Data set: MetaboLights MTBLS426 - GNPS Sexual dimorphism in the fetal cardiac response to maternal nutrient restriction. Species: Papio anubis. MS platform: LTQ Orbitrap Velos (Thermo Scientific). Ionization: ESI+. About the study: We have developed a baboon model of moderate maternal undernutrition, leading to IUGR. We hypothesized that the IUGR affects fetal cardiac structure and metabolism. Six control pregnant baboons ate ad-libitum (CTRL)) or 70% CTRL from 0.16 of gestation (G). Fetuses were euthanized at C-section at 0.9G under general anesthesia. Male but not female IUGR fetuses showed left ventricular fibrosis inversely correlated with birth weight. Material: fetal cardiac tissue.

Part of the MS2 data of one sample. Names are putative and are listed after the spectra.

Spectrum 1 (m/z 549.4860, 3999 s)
(95.0852 34) (C7H11+); (97.1009 17) (C7H13+); (109.1009 24) (C8H13+); (121.1010 18) (C9H13+); (123.1166 17) (C9H15+); (135.1167 17) (C10H15+); (137.1324 11) (C10H17+); (237.2210 14) (C16H29O+); (239.2367 11) (C16H31O+); (549.4871 100) (C35H65O4+ (precursor)).
Spectrum 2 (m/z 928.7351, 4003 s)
(93.0695 40) (C7H9+); (95.0852 99) (C7H11+); (107.0852 64) (C8H11+); (109.1009 100) (C8H13+); (121.1010 80) (C9H13+); (123.1167 55) (C9H15+); (135.1168 67) (C10H15+); (149.1323 67) (C11H17+); (163.1478 41) (C12H19+); (184.0732 43) (C9H12O4+•).
Spectrum 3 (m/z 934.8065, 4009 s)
(95.0852 29) (C7H11+); (109.1009 23) (C8H13+); (121.1010 17) (C9H13+); (135.1166 17) (C10H15+); (263.2366 13) (C18H31O+); (265.2523 23) (C18H33O+); (339.2890 21) (C21H39O3+); (601.5190 99) (C39H69O4+); (603.5339 100) (C39H71O4+); (617.5122 14) (C39H69O5+).
Spectrum 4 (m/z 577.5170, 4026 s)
(95.0852 59) (C7H11+); (97.1009 26) (C7H13+); (109.1009 41) (C8H13+); (111.1167 12) (C8H15+); (121.1010 24) (C9H13+); (123.1167 21) (C9H15+); (135.1167 26) (C10H15+); (239.2367 13) (C16H31O+); (265.2523 20) (C18H33O+); (577.5182 100) (C37H69O4+ (precursor)).
Spectrum 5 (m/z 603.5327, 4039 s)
(95.0852 36) (C7H11+); (97.1009 21) (C7H13+); (109.1010 26) (C8H13+); (121.1011 26) (C9H13+); (123.1167 11) (C9H15+); (135.1168 26) (C10H15+); (149.1324 13) (C11H17+); (247.2419 13) (C18H31+); (265.2525 31) (C18H33O+); (603.5342 100) (C39H71O4+ (precursor)).
Spectrum 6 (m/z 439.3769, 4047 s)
(95.0852 86) (C7H11+); (97.1009 18) (C7H13+); (109.1010 100) (C8H13+); (123.1167 23) (C9H15+); (127.1116 90) (C8H15O+); (137.1323 12) (C10H17+); (155.1429 7) (C10H19O+); (239.2370 7) (C16H31O+); (327.0779 8); (439.3784 28) (C27H51O4+ (precursor)).
Spectrum 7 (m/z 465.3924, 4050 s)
(95.0853 26) (C7H11+); (97.1009 12) (C7H13+); (109.1010 30) (C8H13+); (121.1011 18) (C9H13+); (127.1117 42) (C8H15O+); (135.1168 19) (C10H15+); (149.1325 10) (C11H17+); (155.1431 12) (C10H19O+); (265.2526 15) (C18H33O+); (465.3936 100) (C29H53O4+ (precursor)).
Spectrum 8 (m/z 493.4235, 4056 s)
(95.0852 72) (C7H11+); (97.1009 23) (C7H13+); (109.1010 48) (C8H13+); (111.1166 14) (C8H15+); (121.1011 36) (C9H13+); (123.1167 20) (C9H15+); (135.1168 29) (C10H15+); (137.1324 15) (C10H17+); (155.1431 23) (C10H19O+); (493.4246 100) (C31H57O4+ (precursor)).
Spectrum 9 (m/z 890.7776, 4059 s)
(95.0852 19) (C7H11+); (109.1010 16) (C8H13+); (121.1011 11) (C9H13+); (135.1168 9) (C10H15+); (217.1951 9) (C16H25+); (265.2524 14) (C18H33O+); (545.4561 11) (C35H61O4+); (577.5193 9) (C37H69O4+); (591.4984 100) (C37H67O5+); (603.5345 71) (C39H71O4+).
Spectrum 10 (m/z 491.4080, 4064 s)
(93.0696 32) (C7H9+); (95.0852 74) (C7H11+); (97.1009 19) (C7H13+); (107.0853 36) (C8H11+); (109.1010 36) (C8H13+); (121.1011 37) (C9H13+); (123.1167 18) (C9H15+); (135.1168 93) (C10H15+); (155.1430 25) (C10H19O+); (491.4090 100) (C31H55O4+ (precursor)).
Spectrum 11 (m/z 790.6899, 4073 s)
(95.0853 28) (C7H11+); (135.1168 26) (C10H15+); (491.4092 100) (C31H55O4+); (493.4249 79) (C31H57O4+); (517.4249 28) (C33H57O4+); (519.4404 62) (C33H59O4+); (545.4564 28) (C35H61O4+); (547.4717 34) (C35H63O4+); (575.5036 44) (C37H67O4+); (601.5194 26) (C39H69O4+).
Spectrum 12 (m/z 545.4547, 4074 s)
(93.0696 21) (C7H9+); (95.0853 71) (C7H11+); (107.0854 22) (C8H11+); (109.1011 62) (C8H13+); (121.1012 51) (C9H13+); (123.1168 31) (C9H15+); (135.1169 44) (C10H15+); (209.1901 21) (C14H25O+); (263.2370 23) (C18H31O+); (545.4556 100) (C35H61O4+ (precursor)).

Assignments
1 (549.4860): Likely formula C35H66O5 ([M+H-H2O]+, ion C35H65O4+).
2 (928.7351): Level 4: C60H94O6 | [M+NH4]+.
3 (934.8065): Ion formula probably C57H108NO8+.
4 (577.5170): Composition C37H69O4+; not identified further. Likely class: Glycerolipids.
5 (603.5327): Likely formula C39H72O5 ([M+H-H2O]+, ion C39H71O4+). Likely class: Glycerolipids. (p = 0.96)
6 (439.3769): Composition C27H51O4+; not identified further.
7 (465.3924): Composition C29H53O4+; not identified further. Likely class: Glycerolipids.
8 (493.4235): Composition C31H57O4+; not identified further. Likely class: Glycerolipids.
9 (890.7776): Ion formula probably C55H104NO7+.
10 (491.4080): Composition C31H55O4+; not identified further.
11 (790.6899): triacylglycerol; TG 46:3; C49H88O6; [M+NH4]+.
12 (545.4547): Composition C35H61O4+; not identified further. Likely class: Glycerolipids. (p = 1.00)
